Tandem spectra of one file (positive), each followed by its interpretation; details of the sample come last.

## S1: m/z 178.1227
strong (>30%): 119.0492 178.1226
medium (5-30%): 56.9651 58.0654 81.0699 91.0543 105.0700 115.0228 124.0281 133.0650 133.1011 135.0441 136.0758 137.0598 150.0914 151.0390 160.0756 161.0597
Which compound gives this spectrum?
Likely formula C11H15NO ([M+H]+, ion C11H16NO+). tR 0.9 min.
Peaks:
58.0654 = C3H8N+
81.0699 = C6H9+ (C5H7NO lost)
91.0543 = C7H7+ (C4H9NO lost)
105.0700 = C8H9+ (C3H7NO lost)
119.0492 = C8H7O+ (C3H9N lost)
133.0650 = C9H9O+ (C2H7N lost)
133.1011 = C10H13+ (CH3NO lost)
136.0758 = C8H10NO+ (C3H6 lost)
150.0914 = C9H12NO+ (C2H4 lost)
178.1226 = C11H16NO+ (precursor)
Possible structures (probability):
Deterenol, CC(C)NCC(O)c1ccc(O)cc1 as [M+H-H2O]+ 6%
N-propan-2-ylcyclohepta-1,3,6-triene-1-carboxamide, CC(C)NC(=O)C1=CC=CCC=C1 as [M+H]+ 4%
not listed 90%

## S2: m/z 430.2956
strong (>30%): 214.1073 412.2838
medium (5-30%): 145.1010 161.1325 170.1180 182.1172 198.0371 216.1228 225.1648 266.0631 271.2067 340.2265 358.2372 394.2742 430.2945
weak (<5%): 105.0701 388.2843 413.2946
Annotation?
Level 3: C26H39NO4 | [M+H]+ | CCC(C)c1c(O)c(C(=O)C2C3C(C)CC(C)CC3C=CC2C2(C)OC2C)c(O)n1C or isomer. tR 0.7 min.
Peaks:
105.0701 = C8H9+
145.1010 = C11H13+
161.1325 = C12H17+
170.1180 = C9H16NO2+
182.1172 = C10H16NO2+
214.1073 = C10H16NO4+
225.1648 = C17H21+
340.2265 = C22H30NO2+ (C4H10O2 lost)
358.2372 = C22H32NO3+ (C4H8O lost)
388.2843 = C24H38NO3+ (C2H2O lost)
394.2742 = C26H36NO2+ (2 H2O lost)
412.2838 = C26H38NO3+ (H2O lost)
430.2945 = C26H40NO4+ (precursor)

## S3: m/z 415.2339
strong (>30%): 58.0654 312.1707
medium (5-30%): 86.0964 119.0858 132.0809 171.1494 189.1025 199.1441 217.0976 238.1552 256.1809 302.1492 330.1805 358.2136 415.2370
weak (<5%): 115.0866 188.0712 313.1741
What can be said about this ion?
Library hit: Tentoxin; C22H30N4O4; [M+H]+; C(=C1C(=O)NCC(=O)N(C)C(C)C(=O)NC(CC(C)C)C(=O)N1C)c1ccccc1. Regioisomers cannot be ruled out by MS2. (Organic acids and derivatives > Carboxylic acids and derivatives). tR 0.7 min.
Peaks:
58.0654 = C3H8N+
86.0964 = C5H12N+
115.0866 = C5H11N2O+
132.0809 = C9H10N+
171.1494 = C9H19N2O+
188.0712 = C11H10NO2+
189.1025 = C11H13N2O+
199.1441 = C10H19N2O2+
217.0976 = C12H13N2O2+
238.1552 = C12H20N3O2+
256.1809 = C16H22N3+
302.1492 = C16H20N3O3+
312.1707 = C18H22N3O2+
330.1805 = C18H24N3O3+ (C4H7NO lost)
415.2370 = C22H31N4O4+ (precursor)

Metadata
Organism: Alternaria
Acquired on: Q Exactive
Material: fungal culture extract
Method: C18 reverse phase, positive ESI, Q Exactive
Time: 3 weeks
Extract: ethyl acetate
Study: Chemical and Genetic Fungal Diversity
Repository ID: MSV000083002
